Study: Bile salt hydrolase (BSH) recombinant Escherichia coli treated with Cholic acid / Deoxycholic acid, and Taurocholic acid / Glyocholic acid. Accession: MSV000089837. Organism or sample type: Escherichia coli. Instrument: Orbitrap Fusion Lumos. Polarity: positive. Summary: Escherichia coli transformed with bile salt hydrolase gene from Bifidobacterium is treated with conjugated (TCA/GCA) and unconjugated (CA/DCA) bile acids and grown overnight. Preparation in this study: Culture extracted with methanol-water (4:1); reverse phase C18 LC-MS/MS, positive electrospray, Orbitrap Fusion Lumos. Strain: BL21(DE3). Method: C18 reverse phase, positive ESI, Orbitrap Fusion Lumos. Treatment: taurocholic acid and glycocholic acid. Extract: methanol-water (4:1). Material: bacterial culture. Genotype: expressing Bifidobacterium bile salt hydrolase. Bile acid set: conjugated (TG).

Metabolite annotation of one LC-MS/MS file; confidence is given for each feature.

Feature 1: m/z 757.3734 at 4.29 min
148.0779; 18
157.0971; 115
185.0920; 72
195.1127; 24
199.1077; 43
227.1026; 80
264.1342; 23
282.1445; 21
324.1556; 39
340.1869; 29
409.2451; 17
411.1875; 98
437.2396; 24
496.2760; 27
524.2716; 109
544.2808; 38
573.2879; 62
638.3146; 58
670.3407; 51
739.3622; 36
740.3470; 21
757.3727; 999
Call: Ion C32H53N8O13+, likely [M+H]+ of C32H52N8O13; structure open. (p = 0.94).
Peaks: m/z 157.0971 C7H13N2O2+; m/z 185.0920 C8H13N2O3+; m/z 195.1127 C10H15N2O2+; m/z 199.1077 C9H15N2O3+; m/z 227.1026 C10H15N2O4+; m/z 264.1342 C13H18N3O3+; m/z 282.1445 C13H20N3O4+; m/z 324.1556 C15H22N3O5+; m/z 437.2396 C21H33N4O6+; m/z 524.2716 C24H38N5O8+; m/z 573.2879 C24H41N6O10+; m/z 638.3146 C28H44N7O10+; m/z 670.3407 C29H48N7O11+; m/z 739.3622 C32H51N8O12+; m/z 740.3470 C32H50N7O13+; m/z 757.3727 precursor

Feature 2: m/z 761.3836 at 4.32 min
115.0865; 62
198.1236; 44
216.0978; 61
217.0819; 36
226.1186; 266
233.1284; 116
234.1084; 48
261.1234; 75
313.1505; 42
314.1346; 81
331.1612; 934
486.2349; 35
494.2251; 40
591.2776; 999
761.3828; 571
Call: Ion C35H53N8O11+, likely [M+H]+ of C35H52N8O11; structure open. (p = 0.98).
Peaks: m/z 115.0865 C5H11N2O+; m/z 198.1236 C9H16N3O2+; m/z 216.0978 C8H14N3O4+; m/z 226.1186 C10H16N3O3+; m/z 233.1284 C13H17N2O2+; m/z 234.1084 C8H16N3O5+; m/z 261.1234 C14H17N2O3+; m/z 313.1505 C13H21N4O5+; m/z 314.1346 C13H20N3O6+; m/z 331.1612 C13H23N4O6+; m/z 494.2251 C22H32N5O8+; m/z 591.2776 C27H39N6O9+; m/z 761.3828 precursor

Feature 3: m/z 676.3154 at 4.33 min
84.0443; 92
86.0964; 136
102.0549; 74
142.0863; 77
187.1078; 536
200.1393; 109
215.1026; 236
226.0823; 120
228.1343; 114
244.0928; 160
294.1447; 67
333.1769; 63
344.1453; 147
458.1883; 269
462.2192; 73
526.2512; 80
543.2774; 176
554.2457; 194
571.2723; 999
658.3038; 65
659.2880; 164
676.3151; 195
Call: Ion C27H46N7O13+, likely [M+H]+ of C27H45N7O13; structure open. Likely class: Polypeptides. (p = 0.98).
Peaks: m/z 84.0443 C4H6NO+; m/z 86.0964 C5H12N+; m/z 102.0549 C4H8NO2+; m/z 142.0863 C7H12NO2+; m/z 187.1078 C8H15N2O3+; m/z 200.1393 C9H18N3O2+; m/z 215.1026 C9H15N2O4+; m/z 226.0823 C9H12N3O4+; m/z 228.1343 C10H18N3O3+; m/z 244.0928 C9H14N3O5+; m/z 294.1447 C14H20N3O4+; m/z 333.1769 C13H25N4O6+; m/z 344.1453 C14H22N3O7+; m/z 458.1883 C18H28N5O9+; m/z 526.2512 C23H36N5O9+; m/z 554.2457 C24H36N5O10+; m/z 571.2723 C24H39N6O10+; m/z 658.3038 C27H44N7O12+; m/z 659.2880 C27H43N6O13+; m/z 676.3151 precursor

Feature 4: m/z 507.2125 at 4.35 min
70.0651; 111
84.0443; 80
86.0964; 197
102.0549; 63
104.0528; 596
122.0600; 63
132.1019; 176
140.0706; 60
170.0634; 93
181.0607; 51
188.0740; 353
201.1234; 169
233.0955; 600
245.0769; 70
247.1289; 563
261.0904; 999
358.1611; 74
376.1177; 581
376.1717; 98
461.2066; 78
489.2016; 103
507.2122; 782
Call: Ion C20H35N4O9S+, likely [M+H]+ of C20H34N4O9S; structure open. Likely class: Polypeptides. (p = 0.99).
Candidates for C20H34N4O9S [M+H]+, with the chance of each: CSCCC(N)C(=O)NC(CCC(=O)O)C(=O)NC(CC(=O)O)C(=O)NC(CC(C)C)C(=O)O (in silico) (0.07); CCC(C)C(NC(=O)C(CC(=O)O)NC(=O)C(CCC(=O)O)NC(=O)C(N)CCSC)C(=O)O (in silico) (0.05); other (0.88)
Peaks: m/z 70.0651 C4H8N+; m/z 84.0443 C4H6NO+; m/z 86.0964 C5H12N+; m/z 102.0549 C4H8NO2+; m/z 104.0528 C4H10NS+; m/z 122.0600 C7H8NO+; m/z 132.1019 C6H14NO2+; m/z 140.0706 C7H10NO2+; m/z 170.0634 C8H12NOS+; m/z 181.0607 C8H9N2O3+; m/z 188.0740 C8H14NO2S+; m/z 201.1234 C9H17N2O3+; m/z 245.0769 C9H13N2O6+; m/z 247.1289 C10H19N2O5+; m/z 358.1611 C15H24N3O7+; m/z 376.1177 C14H22N3O7S+; m/z 376.1717 C15H26N3O8+; m/z 461.2066 C19H33N4O7S+; m/z 489.2016 C20H33N4O8S+; m/z 507.2122 precursor

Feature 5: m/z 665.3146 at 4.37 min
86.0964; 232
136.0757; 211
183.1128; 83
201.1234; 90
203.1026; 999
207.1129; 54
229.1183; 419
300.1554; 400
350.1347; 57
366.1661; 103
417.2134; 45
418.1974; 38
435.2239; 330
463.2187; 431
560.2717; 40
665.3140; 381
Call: Ion C30H45N6O11+, likely [M+H]+ of C30H44N6O11; structure open. Likely class: Polypeptides. (p = 0.99).
Candidates for C30H44N6O11 [M+H]+, with the chance of each: CC(C)CC(N)C(=O)NC(CC(=O)O)C(=O)NC(C)C(=O)NC(Cc1ccc(O)cc1)C(=O)N1CCCC1C(=O)NC(CO)C(=O)O (in silico) (0.17); other (0.83)
Peaks: m/z 86.0964 C5H12N+; m/z 136.0757 C8H10NO+; m/z 183.1128 C9H15N2O2+; m/z 201.1234 C9H17N2O3+; m/z 203.1026 C8H15N2O4+; m/z 207.1129 C11H15N2O2+; m/z 229.1183 C10H17N2O4+; m/z 300.1554 C13H22N3O5+; m/z 350.1347 C16H20N3O6+; m/z 366.1661 C17H24N3O6+; m/z 417.2134 C21H29N4O5+; m/z 435.2239 C21H31N4O6+; m/z 463.2187 C22H31N4O7+; m/z 560.2717 C27H38N5O8+; m/z 665.3140 precursor
